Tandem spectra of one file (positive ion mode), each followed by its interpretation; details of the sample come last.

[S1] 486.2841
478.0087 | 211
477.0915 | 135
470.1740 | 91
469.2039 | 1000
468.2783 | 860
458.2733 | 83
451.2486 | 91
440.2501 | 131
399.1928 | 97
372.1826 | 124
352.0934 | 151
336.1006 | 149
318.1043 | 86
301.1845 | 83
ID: Unknown. Retention 8.6 min.

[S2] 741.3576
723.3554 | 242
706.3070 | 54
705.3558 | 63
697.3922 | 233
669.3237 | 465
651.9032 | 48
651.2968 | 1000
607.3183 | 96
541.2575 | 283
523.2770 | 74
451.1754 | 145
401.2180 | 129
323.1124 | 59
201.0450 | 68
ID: Not annotated. Retention 11.2 min.

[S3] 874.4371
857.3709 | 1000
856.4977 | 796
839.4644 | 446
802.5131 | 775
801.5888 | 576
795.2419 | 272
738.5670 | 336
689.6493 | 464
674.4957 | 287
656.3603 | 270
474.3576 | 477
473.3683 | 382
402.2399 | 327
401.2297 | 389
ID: Unknown. Retention 11.4 min.

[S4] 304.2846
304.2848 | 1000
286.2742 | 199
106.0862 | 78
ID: Composition C17H38NO3+; not identified further. Confidence 0.98. Retention 11.9 min.
Fragment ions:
  m/z 106.0862 C4H12NO2+ (loss of C13H26O)
  m/z 286.2742 C17H36NO2+ (loss of H2O)
  m/z 304.2848 C17H38NO3+ (precursor)

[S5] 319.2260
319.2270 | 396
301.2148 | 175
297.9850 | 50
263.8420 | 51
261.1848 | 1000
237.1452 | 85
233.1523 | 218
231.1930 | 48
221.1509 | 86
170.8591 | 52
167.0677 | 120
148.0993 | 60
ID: Ion C20H31O3+, likely [M+H]+ of C20H30O3; structure open. Confidence 0.96. Retention 12.3 min.
Fragment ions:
  m/z 261.1848 C17H25O2+ (loss of C3H6O)
  m/z 301.2148 C20H29O2+ (loss of H2O)
  m/z 319.2270 C20H31O3+ (precursor)
Candidates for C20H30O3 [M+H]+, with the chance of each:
  Oxymesterone, CC12CCC(=O)C(O)=C1CCC1C2CCC2(C)C1CCC2(C)O, p=50%
  CC1(C)OCC2(C)C(CCC3(C)C4=CC(=O)CCC4CCC32)O1, p=14%
  CC1(C)OCCC2(C)C(CCC3(C)C4=C(CCC32)C(=O)CC4)O1, p=3%
  something else, p=33%

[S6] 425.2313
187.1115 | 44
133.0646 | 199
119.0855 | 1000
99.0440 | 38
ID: Level 4: C26H33O5+. Retention 13.0 min.
Fragment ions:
  m/z 119.0855 C9H11+
  m/z 133.0646 C9H9O+
  m/z 187.1115 C13H15O+

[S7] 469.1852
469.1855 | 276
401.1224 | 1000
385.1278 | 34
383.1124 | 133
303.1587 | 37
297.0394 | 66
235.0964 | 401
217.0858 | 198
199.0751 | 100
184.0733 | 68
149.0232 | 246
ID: Ion formula probably C26H29O8+. Confidence 0.76. Retention 13.7 min.
Fragment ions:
  m/z 149.0232 C8H5O3+
  m/z 199.0751 C13H11O2+
  m/z 217.0858 C13H13O3+
  m/z 235.0964 C13H15O4+
  m/z 297.0394 C16H9O6+ (loss of C10H20O2)
  m/z 383.1124 C21H19O7+ (loss of C5H10O)
  m/z 401.1224 C21H21O8+ (loss of C5H8)
  m/z 469.1855 C26H29O8+ (precursor)

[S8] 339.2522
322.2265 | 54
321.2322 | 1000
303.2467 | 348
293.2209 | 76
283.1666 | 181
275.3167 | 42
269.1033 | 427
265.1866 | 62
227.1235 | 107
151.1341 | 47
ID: Unknown. Retention 14.9 min.

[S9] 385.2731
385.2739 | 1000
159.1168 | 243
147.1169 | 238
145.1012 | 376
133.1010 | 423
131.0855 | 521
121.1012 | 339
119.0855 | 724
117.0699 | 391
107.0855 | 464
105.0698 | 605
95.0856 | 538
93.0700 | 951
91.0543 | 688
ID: Composition C25H37O3+; not identified further. Confidence 1.00. Retention 15.3 min.
Fragment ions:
  m/z 91.0543 C7H7+
  m/z 93.0700 C7H9+
  m/z 95.0856 C7H11+
  m/z 105.0698 C8H9+
  m/z 107.0855 C8H11+
  m/z 117.0699 C9H9+
  m/z 119.0855 C9H11+
  m/z 121.1012 C9H13+
  m/z 131.0855 C10H11+
  m/z 133.1010 C10H13+
  m/z 145.1012 C11H13+
  m/z 147.1169 C11H15+
  m/z 159.1168 C12H15+
  m/z 385.2739 C25H37O3+ (precursor)

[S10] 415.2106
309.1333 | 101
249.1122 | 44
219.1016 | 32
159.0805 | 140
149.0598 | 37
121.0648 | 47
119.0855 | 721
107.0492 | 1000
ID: Composition C24H31O6+; not identified further. Confidence 0.99. Retention 19.4 min.
Fragment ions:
  m/z 107.0492 C7H7O+
  m/z 119.0855 C9H11+
  m/z 121.0648 C8H9O+
  m/z 159.0805 C11H11O+
  m/z 249.1122 C14H17O4+ (loss of C10H14O2)
  m/z 309.1333 C16H21O6+ (loss of C8H10)

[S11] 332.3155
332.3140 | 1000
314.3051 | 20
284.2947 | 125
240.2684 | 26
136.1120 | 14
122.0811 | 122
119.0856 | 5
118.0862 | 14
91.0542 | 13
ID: Ion formula probably C19H42NO3+. Confidence 0.62. Retention 19.4 min.
Fragment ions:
  m/z 91.0542 C7H7+
  m/z 118.0862 C5H12NO2+
  m/z 119.0856 C9H11+
  m/z 122.0811 C4H12NO3+
  m/z 136.1120 C9H14N+ (loss of C10H28O3)
  m/z 240.2684 C16H34N+ (loss of C3H8O3)
  m/z 284.2947 C18H38NO+ (loss of CH4O2)
  m/z 314.3051 C19H40NO2+ (loss of H2O)
  m/z 332.3140 C19H42NO3+ (precursor)

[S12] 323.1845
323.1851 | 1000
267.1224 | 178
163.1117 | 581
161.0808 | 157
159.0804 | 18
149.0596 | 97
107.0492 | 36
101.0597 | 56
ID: Ion formula probably C18H27O5+. Confidence 0.60. Retention 19.4 min.
Fragment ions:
  m/z 101.0597 C5H9O2+
  m/z 107.0492 C7H7O+
  m/z 149.0596 C9H9O2+ (loss of C9H18O3)
  m/z 161.0808 C7H13O4+ (loss of C11H14O)
  m/z 163.1117 C11H15O+ (loss of C7H12O4)
  m/z 267.1224 C14H19O5+ (loss of C4H8)
  m/z 323.1851 C18H27O5+ (precursor)
Candidates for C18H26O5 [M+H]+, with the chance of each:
  CC(C)(C)c1cc(CCC(=O)OCC2(CO)COC2)ccc1O (in silico), p=14%
  something else, p=86%

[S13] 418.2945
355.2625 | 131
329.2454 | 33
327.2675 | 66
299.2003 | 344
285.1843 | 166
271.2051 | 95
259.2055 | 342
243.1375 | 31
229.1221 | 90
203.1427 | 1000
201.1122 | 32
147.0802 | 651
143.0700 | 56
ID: Composition C25H40NO4+; not identified further. Confidence 0.93. Retention 20.8 min.
Fragment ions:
  m/z 143.0700 C7H11O3+
  m/z 147.0802 C10H11O+
  m/z 203.1427 C14H19O+
  m/z 229.1221 C15H17O2+ (loss of C10H23NO2)
  m/z 259.2055 C18H27O+ (loss of C7H13NO3)
  m/z 271.2051 C19H27O+ (loss of C6H13NO3)
  m/z 285.1843 C19H25O2+ (loss of C6H15NO2)
  m/z 299.2003 C20H27O2+ (loss of C5H13NO2)
  m/z 327.2675 C23H35O+ (loss of C2H5NO3)
  m/z 355.2625 C24H35O2+ (loss of CH5NO2)

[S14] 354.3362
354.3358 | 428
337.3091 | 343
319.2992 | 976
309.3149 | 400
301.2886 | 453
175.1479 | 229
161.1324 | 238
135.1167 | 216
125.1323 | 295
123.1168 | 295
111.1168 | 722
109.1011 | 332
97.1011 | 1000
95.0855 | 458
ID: Ion C22H44NO2+, likely [M+H]+ of C22H43NO2; structure open. Confidence 0.71. Retention 21.1 min.
Fragment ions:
  m/z 95.0855 C7H11+
  m/z 97.1011 C7H13+
  m/z 109.1011 C8H13+
  m/z 111.1168 C8H15+
  m/z 123.1168 C9H15+
  m/z 125.1323 C9H17+
  m/z 135.1167 C10H15+
  m/z 161.1324 C12H17+ (loss of C10H27NO2)
  m/z 175.1479 C13H19+ (loss of C9H25NO2)
  m/z 301.2886 C22H37+ (loss of 2 H2O + NH3)
  m/z 309.3149 C21H41O+ (loss of CH3NO)
  m/z 319.2992 C22H39O+ (loss of H2O + NH3)
  m/z 337.3091 C22H41O2+ (loss of NH3)
  m/z 354.3358 C22H44NO2+ (precursor)

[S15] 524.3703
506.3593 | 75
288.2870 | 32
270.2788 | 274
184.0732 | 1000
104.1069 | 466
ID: lysophosphatidylcholine; LPC 18:0; C26H54NO7P; [M+H]+. Branching and the place of the chain on the backbone are not determined. Retention 21.2 min.
Fragment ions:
  m/z 104.1069 C5H14NO+
  m/z 184.0732 C5H15NO4P+
  m/z 270.2788 C17H36NO+
  m/z 506.3593 C26H53NO6P+ (loss of H2O)

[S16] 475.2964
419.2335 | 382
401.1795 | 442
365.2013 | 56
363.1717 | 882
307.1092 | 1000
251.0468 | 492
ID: Ion C28H44O4P+, likely [M+H]+ of C28H43O4P; structure open. Class: Organic phosphoric acids and derivatives. Confidence 0.98. Retention 21.5 min.
Fragment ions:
  m/z 251.0468 C12H12O4P+
  m/z 307.1092 C16H20O4P+ (loss of C12H24)
  m/z 363.1717 C20H28O4P+ (loss of C8H16)
  m/z 419.2335 C24H36O4P+ (loss of C4H8)
Candidates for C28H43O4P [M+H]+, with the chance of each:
  bis(2,4-ditert-butylphenyl) hydrogen phosphate, CC(C)(C)c1ccc(OP(=O)(O)Oc2ccc(C(C)(C)C)cc2C(C)(C)C)c(C(C)(C)C)c1, p=35%
  something else, p=65%

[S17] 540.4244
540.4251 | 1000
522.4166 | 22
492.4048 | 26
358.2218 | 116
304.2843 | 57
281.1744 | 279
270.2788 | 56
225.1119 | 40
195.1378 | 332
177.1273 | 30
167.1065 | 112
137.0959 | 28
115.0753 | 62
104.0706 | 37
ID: Ion formula probably C31H58NO6+. Confidence 0.88. Retention 21.7 min.
Fragment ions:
  m/z 104.0706 C4H10NO2+
  m/z 115.0753 C6H11O2+
  m/z 137.0959 C9H13O+
  m/z 167.1065 C10H15O2+
  m/z 177.1273 C12H17O+
  m/z 195.1378 C12H19O2+
  m/z 225.1119 C12H17O4+
  m/z 270.2788 C17H36NO+
  m/z 281.1744 C16H25O4+
  m/z 304.2843 C17H38NO3+
  m/z 358.2218 C18H32NO6+ (loss of C13H26)
  m/z 492.4048 C30H54NO4+ (loss of CH4O2)
  m/z 522.4166 C31H56NO5+ (loss of H2O)
  m/z 540.4251 C31H58NO6+ (precursor)

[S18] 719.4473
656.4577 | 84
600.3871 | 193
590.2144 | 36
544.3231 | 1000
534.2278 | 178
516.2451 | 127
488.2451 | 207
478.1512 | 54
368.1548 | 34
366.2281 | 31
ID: No annotation. Retention 21.8 min.

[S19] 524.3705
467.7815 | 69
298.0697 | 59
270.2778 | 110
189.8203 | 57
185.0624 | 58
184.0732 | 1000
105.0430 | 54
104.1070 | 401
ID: lysophosphatidylcholine; LPC 18:0; C26H54NO7P; [M+H]+. Retention 22.3 min.
Fragment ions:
  m/z 104.1070 C5H14NO+
  m/z 184.0732 C5H15NO4P+
  m/z 270.2778 C17H36NO+

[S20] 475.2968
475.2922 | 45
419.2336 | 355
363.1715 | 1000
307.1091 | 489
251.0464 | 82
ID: Ion C28H44O4P+, likely [M+H]+ of C28H43O4P; structure open. Class: Organic phosphoric acids and derivatives. Confidence 0.99. Retention 22.9 min.
Fragment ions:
  m/z 251.0464 C12H12O4P+
  m/z 307.1091 C16H20O4P+ (loss of C12H24)
  m/z 363.1715 C20H28O4P+ (loss of C8H16)
  m/z 419.2336 C24H36O4P+ (loss of C4H8)
  m/z 475.2922 C28H44O4P+ (precursor)
Candidates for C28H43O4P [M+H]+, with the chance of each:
  bis(2,4-ditert-butylphenyl) hydrogen phosphate, CC(C)(C)c1ccc(OP(=O)(O)Oc2ccc(C(C)(C)C)cc2C(C)(C)C)c(C(C)(C)C)c1, p=36%
  something else, p=64%

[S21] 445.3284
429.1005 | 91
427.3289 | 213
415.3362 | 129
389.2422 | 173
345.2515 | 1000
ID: Unassigned. Retention 22.9 min.

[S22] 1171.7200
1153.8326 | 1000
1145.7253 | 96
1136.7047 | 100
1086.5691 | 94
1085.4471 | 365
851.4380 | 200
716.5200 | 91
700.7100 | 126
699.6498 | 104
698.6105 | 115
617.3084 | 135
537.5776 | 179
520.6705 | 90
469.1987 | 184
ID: No confident match or formula. Retention 23.1 min.

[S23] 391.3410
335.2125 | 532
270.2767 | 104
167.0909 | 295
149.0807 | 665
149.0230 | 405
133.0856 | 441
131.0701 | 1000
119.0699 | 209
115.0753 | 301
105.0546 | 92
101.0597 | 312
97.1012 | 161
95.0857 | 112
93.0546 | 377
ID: Ion C22H47O5+, likely [M+H]+ of C22H46O5; structure open. Confidence 0.96. Retention 23.6 min.
Fragment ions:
  m/z 93.0546 C3H9O3+
  m/z 95.0857 C7H11+
  m/z 97.1012 C7H13+
  m/z 101.0597 C5H9O2+
  m/z 105.0546 C4H9O3+
  m/z 115.0753 C6H11O2+
  m/z 119.0699 C5H11O3+
  m/z 131.0701 C6H11O3+
  m/z 149.0807 C6H13O4+
  m/z 167.0909 C6H15O5+
Candidates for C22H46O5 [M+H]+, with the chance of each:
  CC(C)CCCC(C)CCCC(C)CCCOCC(O)COCC(O)CO, p=26%
  3-(3-hexadecoxy-2-hydroxypropoxy)propane-1,2-diol, CCCCCCCCCCCCCCCCOCC(O)COCC(O)CO, p=14%
  something else, p=60%

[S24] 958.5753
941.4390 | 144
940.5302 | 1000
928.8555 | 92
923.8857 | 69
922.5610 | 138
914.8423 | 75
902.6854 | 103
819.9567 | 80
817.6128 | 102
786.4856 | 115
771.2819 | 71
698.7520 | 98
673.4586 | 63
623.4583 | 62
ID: Not annotated. Retention 23.7 min.

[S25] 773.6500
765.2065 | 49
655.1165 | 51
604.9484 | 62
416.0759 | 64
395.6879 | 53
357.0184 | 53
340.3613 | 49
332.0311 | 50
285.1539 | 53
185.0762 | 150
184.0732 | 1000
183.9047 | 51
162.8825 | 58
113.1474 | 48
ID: [M+H]+ of SM 39:1;O2, C44H89N2O6P (rule-based lipid annotation). Retention 24.0 min.
Fragment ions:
  m/z 184.0732 C5H15NO4P+

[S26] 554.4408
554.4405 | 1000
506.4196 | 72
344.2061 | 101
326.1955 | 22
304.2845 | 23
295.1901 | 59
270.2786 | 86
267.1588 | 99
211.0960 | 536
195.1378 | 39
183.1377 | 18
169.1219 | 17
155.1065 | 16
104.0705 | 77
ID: Ion formula probably C32H60NO6+. Confidence 0.76. Retention 24.0 min.
Fragment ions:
  m/z 104.0705 C4H10NO2+
  m/z 195.1378 C12H19O2+
  m/z 211.0960 C11H15O4+
  m/z 267.1588 C15H23O4+
  m/z 270.2786 C17H36NO+
  m/z 295.1901 C17H27O4+
  m/z 304.2845 C17H38NO3+
  m/z 326.1955 C17H28NO5+
  m/z 344.2061 C17H30NO6+
  m/z 506.4196 C31H56NO4+ (loss of CH4O2)
  m/z 554.4405 C32H60NO6+ (precursor)

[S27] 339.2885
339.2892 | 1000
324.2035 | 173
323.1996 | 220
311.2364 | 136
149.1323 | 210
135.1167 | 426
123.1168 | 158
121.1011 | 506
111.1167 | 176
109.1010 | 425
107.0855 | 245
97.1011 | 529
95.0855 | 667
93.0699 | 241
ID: Composition C21H39O3+; not identified further. Confidence 1.00. Retention 24.8 min.
Fragment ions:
  m/z 93.0699 C7H9+
  m/z 95.0855 C7H11+
  m/z 97.1011 C7H13+
  m/z 107.0855 C8H11+
  m/z 109.1010 C8H13+
  m/z 111.1167 C8H15+
  m/z 121.1011 C9H13+
  m/z 123.1168 C9H15+
  m/z 135.1167 C10H15+
  m/z 149.1323 C11H17+ (loss of C10H22O3)
  m/z 339.2892 C21H39O3+ (precursor)

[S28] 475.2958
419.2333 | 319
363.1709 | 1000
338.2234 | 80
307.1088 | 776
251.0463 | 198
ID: Ion C28H44O4P+, likely [M+H]+ of C28H43O4P; structure open. Class: Organic phosphoric acids and derivatives. Confidence 0.99. Retention 25.0 min.
Fragment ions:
  m/z 251.0463 C12H12O4P+
  m/z 307.1088 C16H20O4P+ (loss of C12H24)
  m/z 363.1709 C20H28O4P+ (loss of C8H16)
  m/z 419.2333 C24H36O4P+ (loss of C4H8)
Candidates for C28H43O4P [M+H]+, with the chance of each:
  bis(2,4-ditert-butylphenyl) hydrogen phosphate, CC(C)(C)c1ccc(OP(=O)(O)Oc2ccc(C(C)(C)C)cc2C(C)(C)C)c(C(C)(C)C)c1, p=35%
  something else, p=65%

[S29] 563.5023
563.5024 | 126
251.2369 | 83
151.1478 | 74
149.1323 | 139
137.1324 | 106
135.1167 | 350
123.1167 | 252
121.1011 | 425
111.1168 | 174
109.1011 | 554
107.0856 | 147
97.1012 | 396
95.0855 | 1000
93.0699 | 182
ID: Composition C36H67O4+; not identified further. Class: Glycerolipids. Confidence 0.99. Retention 25.1 min.
Fragment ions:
  m/z 93.0699 C7H9+
  m/z 95.0855 C7H11+
  m/z 97.1012 C7H13+
  m/z 107.0856 C8H11+
  m/z 109.1011 C8H13+
  m/z 111.1168 C8H15+
  m/z 121.1011 C9H13+
  m/z 123.1167 C9H15+
  m/z 135.1167 C10H15+
  m/z 137.1324 C10H17+
  m/z 149.1323 C11H17+
  m/z 151.1478 C11H19+
  m/z 251.2369 C17H31O+
  m/z 563.5024 C36H67O4+ (precursor)

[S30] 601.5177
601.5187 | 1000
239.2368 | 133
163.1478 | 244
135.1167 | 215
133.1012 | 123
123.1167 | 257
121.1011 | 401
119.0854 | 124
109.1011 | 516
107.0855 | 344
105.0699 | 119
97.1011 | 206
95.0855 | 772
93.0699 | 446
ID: Ion C39H69O4+, likely [M+H-H2O]+ of C39H70O5; structure open. Class: Glycerolipids. Confidence 0.96. Retention 25.4 min.
Fragment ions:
  m/z 93.0699 C7H9+
  m/z 95.0855 C7H11+
  m/z 97.1011 C7H13+
  m/z 105.0699 C8H9+
  m/z 107.0855 C8H11+
  m/z 109.1011 C8H13+
  m/z 119.0854 C9H11+
  m/z 121.1011 C9H13+
  m/z 123.1167 C9H15+
  m/z 133.1012 C10H13+
  m/z 135.1167 C10H15+
  m/z 163.1478 C12H19+
  m/z 239.2368 C16H31O+
  m/z 601.5187 C39H69O4+ (precursor)

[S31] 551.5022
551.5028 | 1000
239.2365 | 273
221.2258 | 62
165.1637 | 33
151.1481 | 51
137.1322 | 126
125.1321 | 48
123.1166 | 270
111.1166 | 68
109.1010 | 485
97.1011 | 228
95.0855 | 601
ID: Composition C35H67O4+; not identified further. Class: Glycerolipids. Confidence 1.00. Retention 25.7 min.
Fragment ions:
  m/z 95.0855 C7H11+
  m/z 97.1011 C7H13+
  m/z 109.1010 C8H13+
  m/z 111.1166 C8H15+
  m/z 123.1166 C9H15+
  m/z 125.1321 C9H17+
  m/z 137.1322 C10H17+
  m/z 151.1481 C11H19+
  m/z 165.1637 C12H21+
  m/z 221.2258 C16H29+
  m/z 239.2365 C16H31O+
  m/z 551.5028 C35H67O4+ (precursor)

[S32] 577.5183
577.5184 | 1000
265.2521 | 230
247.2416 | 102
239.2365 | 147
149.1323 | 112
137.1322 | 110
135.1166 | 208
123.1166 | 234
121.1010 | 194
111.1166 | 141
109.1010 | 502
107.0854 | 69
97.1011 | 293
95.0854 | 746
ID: Composition C37H69O4+; not identified further. Class: Glycerolipids. Confidence 1.00. Retention 25.8 min.
Fragment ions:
  m/z 95.0854 C7H11+
  m/z 97.1011 C7H13+
  m/z 107.0854 C8H11+
  m/z 109.1010 C8H13+
  m/z 111.1166 C8H15+
  m/z 121.1010 C9H13+
  m/z 123.1166 C9H15+
  m/z 135.1166 C10H15+
  m/z 137.1322 C10H17+
  m/z 149.1323 C11H17+
  m/z 239.2365 C16H31O+
  m/z 247.2416 C18H31+
  m/z 265.2521 C18H33O+
  m/z 577.5184 C37H69O4+ (precursor)

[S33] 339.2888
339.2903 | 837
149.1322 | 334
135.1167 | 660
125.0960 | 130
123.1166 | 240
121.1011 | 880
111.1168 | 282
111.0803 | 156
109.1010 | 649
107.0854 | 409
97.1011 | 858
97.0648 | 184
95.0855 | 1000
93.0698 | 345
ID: Composition C21H39O3+; not identified further. Confidence 1.00. Retention 25.8 min.
Fragment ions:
  m/z 93.0698 C7H9+
  m/z 95.0855 C7H11+
  m/z 97.0648 C6H9O+
  m/z 97.1011 C7H13+
  m/z 107.0854 C8H11+
  m/z 109.1010 C8H13+
  m/z 111.0803 C7H11O+
  m/z 111.1168 C8H15+
  m/z 121.1011 C9H13+
  m/z 123.1166 C9H15+
  m/z 125.0960 C8H13O+
  m/z 135.1167 C10H15+
  m/z 149.1322 C11H17+ (loss of C10H22O3)
  m/z 339.2903 C21H39O3+ (precursor)

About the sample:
Source: Homo sapiens
Acquired on: LTQ Orbitrap Velos
Preparation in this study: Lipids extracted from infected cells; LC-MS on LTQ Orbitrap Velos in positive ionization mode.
Material: cells
Method: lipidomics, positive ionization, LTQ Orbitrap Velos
Strain: 2B4
Treatment: icSARS-CoV infection
Dose: MOI 5
Time: 72 h post-infection
Dataset: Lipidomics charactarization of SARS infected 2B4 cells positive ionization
